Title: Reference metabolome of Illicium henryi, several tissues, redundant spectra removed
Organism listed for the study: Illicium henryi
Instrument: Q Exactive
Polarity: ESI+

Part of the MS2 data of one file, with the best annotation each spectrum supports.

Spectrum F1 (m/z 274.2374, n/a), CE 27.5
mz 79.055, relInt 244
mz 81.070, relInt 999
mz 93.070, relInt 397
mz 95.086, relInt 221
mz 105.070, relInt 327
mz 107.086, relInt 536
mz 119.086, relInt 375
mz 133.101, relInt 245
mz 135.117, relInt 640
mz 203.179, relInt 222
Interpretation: Likely formula C15H28O3 ([M+NH4]+, ion C15H32NO3+).
Peak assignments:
  79.055 = C6H7+
  81.070 = C6H9+
  93.070 = C7H9+
  95.086 = C7H11+
  105.070 = C8H9+
  107.086 = C8H11+
  119.086 = C9H11+
  133.101 = C10H13+
  135.117 = C10H15+
  203.179 = C15H23+ loss of H9NO3

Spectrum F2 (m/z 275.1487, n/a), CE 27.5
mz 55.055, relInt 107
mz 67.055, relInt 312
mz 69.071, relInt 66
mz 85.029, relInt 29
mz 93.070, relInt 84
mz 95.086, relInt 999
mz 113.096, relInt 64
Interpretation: The ion is C13H23O6+.
Peak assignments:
  55.055 = C4H7+
  67.055 = C5H7+
  69.071 = C5H9+
  93.070 = C7H9+
  95.086 = C7H11+
  113.096 = C7H13O+

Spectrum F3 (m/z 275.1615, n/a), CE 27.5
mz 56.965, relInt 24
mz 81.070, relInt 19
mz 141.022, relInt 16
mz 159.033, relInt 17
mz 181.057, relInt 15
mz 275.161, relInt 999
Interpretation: Not annotated.

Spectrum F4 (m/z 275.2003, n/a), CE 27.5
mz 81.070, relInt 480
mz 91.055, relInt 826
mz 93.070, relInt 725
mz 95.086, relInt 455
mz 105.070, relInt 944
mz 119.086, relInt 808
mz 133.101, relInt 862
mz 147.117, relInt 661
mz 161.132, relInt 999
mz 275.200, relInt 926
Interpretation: The ion is C18H27O2+. Likely class: Fatty Acyls.
Peak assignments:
  81.070 = C6H9+
  91.055 = C7H7+
  93.070 = C7H9+
  95.086 = C7H11+
  105.070 = C8H9+
  119.086 = C9H11+
  133.101 = C10H13+
  147.117 = C11H15+
  161.132 = C12H17+
  275.200 = C18H27O2+ (precursor)

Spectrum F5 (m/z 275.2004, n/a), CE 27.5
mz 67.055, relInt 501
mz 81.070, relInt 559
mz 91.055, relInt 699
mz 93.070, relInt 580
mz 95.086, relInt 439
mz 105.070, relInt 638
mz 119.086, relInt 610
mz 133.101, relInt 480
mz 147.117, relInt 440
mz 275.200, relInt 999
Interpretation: The ion is C18H27O2+. Likely class: Fatty Acyls.
Peak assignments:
  67.055 = C5H7+
  81.070 = C6H9+
  91.055 = C7H7+
  93.070 = C7H9+
  95.086 = C7H11+
  105.070 = C8H9+
  119.086 = C9H11+
  133.101 = C10H13+
  147.117 = C11H15+
  275.200 = C18H27O2+ (precursor)

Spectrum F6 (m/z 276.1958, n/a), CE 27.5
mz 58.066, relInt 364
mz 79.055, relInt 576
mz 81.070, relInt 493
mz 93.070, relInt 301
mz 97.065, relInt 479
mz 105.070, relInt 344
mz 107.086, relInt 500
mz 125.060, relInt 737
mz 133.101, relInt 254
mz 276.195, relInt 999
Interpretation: The ion is C17H26NO2+.
Peak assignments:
  58.066 = C3H8N+
  79.055 = C6H7+
  81.070 = C6H9+
  93.070 = C7H9+
  97.065 = C6H9O+
  105.070 = C8H9+
  107.086 = C8H11+
  125.060 = C7H9O2+
  133.101 = C10H13+
  276.195 = C17H26NO2+ (precursor)

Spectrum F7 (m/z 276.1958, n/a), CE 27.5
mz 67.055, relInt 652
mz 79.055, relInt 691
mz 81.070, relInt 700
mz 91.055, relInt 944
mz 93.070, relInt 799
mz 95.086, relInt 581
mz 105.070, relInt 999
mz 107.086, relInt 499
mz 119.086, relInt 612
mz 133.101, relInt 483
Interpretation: The ion is C17H26NO2+.
Peak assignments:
  67.055 = C5H7+
  79.055 = C6H7+
  81.070 = C6H9+
  91.055 = C7H7+
  93.070 = C7H9+
  95.086 = C7H11+
  105.070 = C8H9+
  107.086 = C8H11+
  119.086 = C9H11+
  133.101 = C10H13+

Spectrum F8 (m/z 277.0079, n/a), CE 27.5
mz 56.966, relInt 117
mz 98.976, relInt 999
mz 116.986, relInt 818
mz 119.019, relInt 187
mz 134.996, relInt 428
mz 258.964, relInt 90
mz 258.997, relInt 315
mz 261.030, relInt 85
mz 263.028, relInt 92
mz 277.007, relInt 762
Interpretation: Not annotated.

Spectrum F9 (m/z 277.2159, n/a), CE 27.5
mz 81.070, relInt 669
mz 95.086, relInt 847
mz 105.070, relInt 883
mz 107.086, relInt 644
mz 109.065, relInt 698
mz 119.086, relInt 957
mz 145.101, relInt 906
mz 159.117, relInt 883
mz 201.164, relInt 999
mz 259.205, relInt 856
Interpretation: The ion is C18H29O2+.
Peak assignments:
  81.070 = C6H9+
  95.086 = C7H11+
  105.070 = C8H9+
  107.086 = C8H11+
  109.065 = C7H9O+
  119.086 = C9H11+
  145.101 = C11H13+
  159.117 = C12H15+
  201.164 = C15H21+ loss of C3H8O2
  259.205 = C18H27O+ loss of H2O

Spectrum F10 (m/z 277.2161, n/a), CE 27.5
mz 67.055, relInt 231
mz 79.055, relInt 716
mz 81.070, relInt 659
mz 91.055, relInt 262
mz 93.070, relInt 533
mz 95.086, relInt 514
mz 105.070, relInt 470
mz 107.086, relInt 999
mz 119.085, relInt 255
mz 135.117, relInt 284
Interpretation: The ion is C18H29O2+.
Peak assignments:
  67.055 = C5H7+
  79.055 = C6H7+
  81.070 = C6H9+
  91.055 = C7H7+
  93.070 = C7H9+
  95.086 = C7H11+
  105.070 = C8H9+
  107.086 = C8H11+
  119.085 = C9H11+
  135.117 = C10H15+

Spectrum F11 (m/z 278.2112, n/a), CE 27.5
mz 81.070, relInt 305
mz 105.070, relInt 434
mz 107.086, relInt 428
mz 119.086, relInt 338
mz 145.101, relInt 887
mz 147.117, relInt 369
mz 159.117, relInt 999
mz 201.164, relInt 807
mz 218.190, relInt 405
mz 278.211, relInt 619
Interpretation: The ion is C17H28NO2+.
Peak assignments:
  81.070 = C6H9+
  105.070 = C8H9+
  107.086 = C8H11+
  119.086 = C9H11+
  145.101 = C11H13+
  147.117 = C11H15+
  159.117 = C12H15+
  201.164 = C15H21+ loss of C2H7NO2
  218.190 = C15H24N+ loss of C2H4O2
  278.211 = C17H28NO2+ (precursor)

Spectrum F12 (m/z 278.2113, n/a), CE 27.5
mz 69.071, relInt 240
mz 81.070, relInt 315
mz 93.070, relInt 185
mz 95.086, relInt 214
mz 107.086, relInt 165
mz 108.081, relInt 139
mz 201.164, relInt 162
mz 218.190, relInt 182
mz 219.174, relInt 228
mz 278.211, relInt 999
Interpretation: The ion is C17H28NO2+.
Peak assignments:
  69.071 = C5H9+
  81.070 = C6H9+
  93.070 = C7H9+
  95.086 = C7H11+
  107.086 = C8H11+
  108.081 = C7H10N+
  201.164 = C15H21+ loss of C2H7NO2
  219.174 = C15H23O+ loss of C2H5NO
  278.211 = C17H28NO2+ (precursor)

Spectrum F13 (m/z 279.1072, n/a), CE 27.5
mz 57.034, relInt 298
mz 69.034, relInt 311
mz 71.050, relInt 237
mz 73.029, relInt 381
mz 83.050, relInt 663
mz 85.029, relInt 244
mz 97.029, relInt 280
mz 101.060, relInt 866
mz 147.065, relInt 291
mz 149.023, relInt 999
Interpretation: The ion is C11H19O8+.
Peak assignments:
  57.034 = C3H5O+
  69.034 = C4H5O+
  71.050 = C4H7O+
  73.029 = C3H5O2+
  83.050 = C5H7O+
  85.029 = C4H5O2+
  97.029 = C5H5O2+
  101.060 = C5H9O2+
  147.065 = C6H11O4+
  149.023 = C8H5O3+

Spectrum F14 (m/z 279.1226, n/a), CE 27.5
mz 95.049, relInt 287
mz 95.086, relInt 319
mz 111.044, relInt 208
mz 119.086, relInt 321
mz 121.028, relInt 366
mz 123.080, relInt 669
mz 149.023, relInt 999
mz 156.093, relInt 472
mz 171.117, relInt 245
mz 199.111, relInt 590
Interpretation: Likely formula C15H18O5 ([M+H]+, ion C15H19O5+).
Peak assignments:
  95.049 = C6H7O+
  95.086 = C7H11+
  111.044 = C6H7O2+
  119.086 = C9H11+
  121.028 = C7H5O2+
  123.080 = C8H11O+
  149.023 = C8H5O3+
  156.093 = C12H12+•
  171.117 = C13H15+
  199.111 = C14H15O+ loss of CH4O4

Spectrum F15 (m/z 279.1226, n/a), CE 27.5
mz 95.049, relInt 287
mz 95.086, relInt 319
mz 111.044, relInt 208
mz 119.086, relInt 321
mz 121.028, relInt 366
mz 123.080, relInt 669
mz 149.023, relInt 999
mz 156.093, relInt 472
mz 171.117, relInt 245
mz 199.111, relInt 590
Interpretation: Likely formula C15H18O5 ([M+H]+, ion C15H19O5+).
Peak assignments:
  95.049 = C6H7O+
  95.086 = C7H11+
  111.044 = C6H7O2+
  119.086 = C9H11+
  121.028 = C7H5O2+
  123.080 = C8H11O+
  149.023 = C8H5O3+
  156.093 = C12H12+•
  171.117 = C13H15+
  199.111 = C14H15O+ loss of CH4O4

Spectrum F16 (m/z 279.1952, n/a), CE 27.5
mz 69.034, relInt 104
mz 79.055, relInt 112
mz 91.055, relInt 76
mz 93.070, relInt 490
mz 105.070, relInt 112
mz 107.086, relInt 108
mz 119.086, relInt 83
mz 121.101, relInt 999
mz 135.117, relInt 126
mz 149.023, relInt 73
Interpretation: The ion is C17H27O3+.
Peak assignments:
  69.034 = C4H5O+
  79.055 = C6H7+
  91.055 = C7H7+
  93.070 = C7H9+
  105.070 = C8H9+
  107.086 = C8H11+
  119.086 = C9H11+
  121.101 = C9H13+
  135.117 = C10H15+

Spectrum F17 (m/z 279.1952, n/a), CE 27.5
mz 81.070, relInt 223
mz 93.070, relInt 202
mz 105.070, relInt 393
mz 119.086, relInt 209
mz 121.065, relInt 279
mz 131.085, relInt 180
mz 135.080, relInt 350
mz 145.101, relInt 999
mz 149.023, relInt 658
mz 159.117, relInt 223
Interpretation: The ion is C17H27O3+.
Peak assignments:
  81.070 = C6H9+
  93.070 = C7H9+
  105.070 = C8H9+
  119.086 = C9H11+
  121.065 = C8H9O+
  131.085 = C10H11+
  135.080 = C9H11O+
  145.101 = C11H13+
  159.117 = C12H15+

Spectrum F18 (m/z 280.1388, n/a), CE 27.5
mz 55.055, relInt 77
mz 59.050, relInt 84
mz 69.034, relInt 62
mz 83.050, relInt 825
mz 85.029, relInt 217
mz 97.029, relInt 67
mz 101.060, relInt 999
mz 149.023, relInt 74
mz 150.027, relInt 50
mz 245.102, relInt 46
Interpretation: Likely formula C11H18O7 ([M+NH4]+, ion C11H22NO7+).
Peak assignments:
  55.055 = C4H7+
  59.050 = C3H7O+
  69.034 = C4H5O+
  83.050 = C5H7O+
  85.029 = C4H5O2+
  97.029 = C5H5O2+
  101.060 = C5H9O2+
  149.023 = C8H5O3+
  245.102 = C11H17O6+ loss of H2O + NH3

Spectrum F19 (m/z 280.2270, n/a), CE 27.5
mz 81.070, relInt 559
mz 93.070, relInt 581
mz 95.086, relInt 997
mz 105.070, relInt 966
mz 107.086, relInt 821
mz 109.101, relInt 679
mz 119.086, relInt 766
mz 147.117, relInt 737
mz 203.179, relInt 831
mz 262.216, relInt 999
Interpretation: The ion is C17H30NO2+.
Peak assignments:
  81.070 = C6H9+
  93.070 = C7H9+
  95.086 = C7H11+
  105.070 = C8H9+
  107.086 = C8H11+
  109.101 = C8H13+
  119.086 = C9H11+
  147.117 = C11H15+
  203.179 = C15H23+ loss of C2H7NO2
  262.216 = C17H28NO+ loss of H2O

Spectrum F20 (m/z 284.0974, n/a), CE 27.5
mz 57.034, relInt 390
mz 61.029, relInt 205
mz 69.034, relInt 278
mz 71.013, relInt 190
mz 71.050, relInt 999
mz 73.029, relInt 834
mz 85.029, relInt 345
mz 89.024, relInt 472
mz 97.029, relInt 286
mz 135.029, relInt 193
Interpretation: Likely formula C9H14O9 ([M+NH4]+, ion C9H18NO9+).
Peak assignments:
  57.034 = C3H5O+
  61.029 = C2H5O2+
  69.034 = C4H5O+
  71.013 = C3H3O2+
  71.050 = C4H7O+
  73.029 = C3H5O2+
  85.029 = C4H5O2+
  89.024 = C3H5O3+
  97.029 = C5H5O2+
  135.029 = C4H7O5+
